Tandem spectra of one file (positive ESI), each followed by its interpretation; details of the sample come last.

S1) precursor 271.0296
92.051:13 93.055:1 108.044:17[C6H6NO+] 109.047:2 116.028:4[C3H6N3S+] 120.055:1 156.010:100[C6H6NO2S+ (piece *S(=O)(=O)c1ccc(N)cc1)] 157.014:7 158.007:3[C6H8NS2+] 177.972:1 271.030:54[C9H11N4O2S2+ (precursor)]
[M+H]+, C9H10N4O2S2, Cc1nnc(NS(=O)(=O)c2ccc(N)cc2)s1, sulfamethizole [level 2]. Belongs to Benzenoids / Benzene and substituted derivatives. RT = 133 s

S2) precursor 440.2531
75.049:5 116.013:5 119.050:16[C8H7O+] 120.052:8 143.085:8[C11H11+] 147.043:49[C9H7O2+] 178.944:7 185.052:5 206.115:69 207.120:7 213.039:6 223.108:4[C11H15N2O3+] 223.142:11[C12H19N2O2+] 244.891:5 245.911:6 248.912:4 254.888:5 276.216:4 277.193:19 278.188:6 294.215:54[C16H28N3O2+] 295.218:16 305.125:4 310.986:3 314.986:5 321.914:5 323.078:4 336.653:5 348.855:6 354.317:8 381.234:5 393.184:4 407.224:4 419.184:4 424.243:4 440.252:100[C25H34N3O4+ (precursor)]
Likely formula C25H33N3O4 ([M+H]+, ion C25H34N3O4+). Class: Cinnamic acids and derivatives. RT = 152 s.
Chance of each structure for C25H33N3O4 [M+H]+: NCCCCN(CCCNC(=O)CCc1ccc(O)cc1)C(=O)C=Cc1ccc(O)cc1 (in silico): 13%; O=C(C=Cc1ccc(O)cc1)NCCCCNCCCNC(=O)CCc1ccc(O)cc1 (in silico): 9%; something else: 78%

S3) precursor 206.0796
87.891:8 91.045:6 98.978:6 115.048:5 116.996:4 117.056:4[C5H9O3+ (C6H3N lost)] 118.065:24[C8H8N+ (C3H4O3 lost)] 130.064:52[C9H8N+ (C2H4O3 lost)] 131.065:9 132.076:5 142.063:7 144.044:4 144.080:10[C10H10N+ (CH2O3 lost)] 146.059:24[C9H8NO+ (C2H4O2 lost)] 147.071:7 148.952:4 149.026:6 155.058:5 160.073:39[C10H10NO+ (CH2O2 lost)] 161.033:8 161.079:5 170.059:14[C11H8NO+ (2 H2O lost)] 170.088:5 171.063:6 181.988:7 184.964:4 188.069:55[C11H10NO2+ (H2O lost)] 188.096:8 189.074:6 206.080:100[C11H12NO3+ (precursor)]
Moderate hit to Indolelactic acid, O=C(O)C(O)Cc1c[nH]c2ccccc12; C11H11NO3 as [M+H]+. The formula is firmer than the structure. Belongs to Organoheterocyclic compounds > Indoles and derivatives. RT = 153 s

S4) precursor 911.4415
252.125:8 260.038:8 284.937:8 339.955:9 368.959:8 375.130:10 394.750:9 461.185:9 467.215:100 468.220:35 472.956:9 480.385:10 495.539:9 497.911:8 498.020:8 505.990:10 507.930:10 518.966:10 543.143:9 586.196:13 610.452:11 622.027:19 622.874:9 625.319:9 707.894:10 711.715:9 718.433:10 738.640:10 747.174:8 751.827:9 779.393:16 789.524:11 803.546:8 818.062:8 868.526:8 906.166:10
Likely formula C24H32N2O6 ([2M+Na]+, ion C48H64N4NaO12+). This ion alone may not settle the call. RT = 187 s

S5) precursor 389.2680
101.062:8 131.083:8[C10H11+] 144.007:9 149.028:8 157.102:28[C12H13+] 159.110:10 171.117:8[C13H15+] 187.969:7 193.127:7 198.136:12 201.132:10 209.126:10 211.147:10[C16H19+] 225.163:13[C17H21+] 229.154:13 230.924:11 231.104:10 247.930:10 252.929:9 261.124:8 271.164:8 275.205:8 301.984:9 317.230:15 335.232:17[C24H31O+ (3 H2O lost)] 336.245:9 337.938:8 343.268:11 346.257:8 349.009:9 353.247:87[C24H33O2+ (2 H2O lost)] 354.116:9 354.244:17 371.258:100[C24H35O3+ (H2O lost)] 372.256:18 387.235:30
Composition C24H37O4+; not identified further. RT = 217 s.
Chance of each structure for C24H36O4 [M+H]+: 3,12-Diketocholanic acid, CC(CCC(=O)O)C1CCC2C3CCC4CC(=O)CCC4(C)C3CC(=O)C12C: 7%; 3beta-Hydroxy-11-oxo-5beta-chol-8-en-24-oic Acid, CC(CCC(=O)O)C1CCC2C3=C(C(=O)CC21C)C1(C)CCC(O)CC1CC3: 5%; something else: 88%

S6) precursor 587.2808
136.075:2 164.071:5[C9H10NO2+] 180.102:2 210.115:2 211.119:2 225.140:2 269.126:2 283.139:2 343.163:100 344.168:13 345.171:1 392.196:1 464.215:3 465.216:2 466.236:4 467.239:3 587.280:1[C33H39N4O6+ (precursor)]
Likely formula C33H38N4O6 ([M+H]+, ion C33H39N4O6+). Class: Tetrapyrroles and derivatives. RT = 218 s.
Chance of each structure for C33H38N4O6 [M+H]+: C=CC1=C(C)C(Cc2[nH]c(C=C3N=C(CC4NC(=O)C(C)=C4C=C)C(C)=C3CCC(=O)O)c(CCC(=O)O)c2C)NC1=O (in silico): 13%; something else: 87%

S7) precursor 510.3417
102.056:8[C4H8NO2+] 120.067:36[C4H10NO3+] 126.053:5[C6H8NO2+] 145.102:10[C11H13+] 158.102:4 159.116:6[C12H15+] 161.138:5 182.119:5[C10H16NO2+] 199.151:5 201.166:5 202.108:5[C9H16NO4+] 205.083:4[C12H13O3+] 209.128:8 209.267:5 213.158:6 223.146:4[C17H19+] 225.158:7 227.121:4 227.144:5[C16H19O+] 229.156:6[C16H21O+] 290.094:4 295.243:5 319.241:12 320.246:10[C16H34NO5+] 337.252:29 338.263:12 411.217:6 456.309:100[C28H42NO4+ (3 H2O lost)] 457.317:16[C25H45O7+ (C3H3N lost)] 458.323:12 474.317:70[C28H44NO5+ (2 H2O lost)] 475.149:5 475.320:23 492.331:16[C28H46NO6+ (H2O lost)] 493.311:5[C28H45O7+ (NH3 lost)] 510.344:14[C28H48NO7+ (precursor)]
Likely formula C28H47NO7 ([M+H]+, ion C28H48NO7+). Class: Steroids and steroid derivatives. RT = 246 s.
Chance of each structure for C28H47NO7 [M+H]+: CC(CCC(=O)NC(CCO)C(=O)O)C1CCC2C3C(O)CC4CC(O)CCC4(C)C3CC(O)C12C (in silico): 9%; COC(=O)C(CO)NC(=O)CCC(C)C1CCC2C3C(O)CC4CC(O)CCC4(C)C3CC(O)C12C (in silico): 6%; Thr-CA, CC(O)C(NC(=O)CCC(C)C1CCC2C3C(O)CC4CC(O)CCC4(C)C3CC(O)C12C)C(=O)O: 3%; something else: 82%

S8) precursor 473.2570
99.044:4 119.087:6 121.101:7[C9H13+] 146.110:4 147.117:5[C11H15+] 149.134:9 159.118:3 160.122:4 161.132:4[C12H17+] 163.149:6[C12H19+] 164.146:3 165.122:3 175.147:7[C13H19+] 181.123:4[C11H17O2+] 187.144:4 195.137:10[C12H19O2+] 201.145:4 207.131:5 215.178:7[C16H23+] 221.149:6 239.042:4 247.167:9[C16H23O2+] 264.091:4 275.199:4[C18H27O2+] 299.285:4 339.280:4 355.281:4 357.279:100[C21H41O2S+] 358.230:4 358.280:23 359.291:4 361.209:3 375.287:12 376.296:4 401.024:4 428.137:4
C24H40O7S, [M+H]+: Ursodeoxycholic acid 3-sulfate or an isomer (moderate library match). CC(CCC(=O)O)C1CCC2C3C(O)CC4CC(OS(=O)(=O)O)CCC4(C)C3CCC12C. RT = 262 s

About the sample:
Organism or sample type: Homo sapiens
Mass spectrometer: impact
Preparation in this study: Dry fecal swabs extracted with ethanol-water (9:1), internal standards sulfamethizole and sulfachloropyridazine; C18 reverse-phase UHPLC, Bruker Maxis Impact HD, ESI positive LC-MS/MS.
Extract: ethanol-water (9:1)
Material: feces
Method: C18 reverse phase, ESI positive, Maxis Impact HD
Time: day 0
Clinical group: healthy
Project: Malawi Legume Study
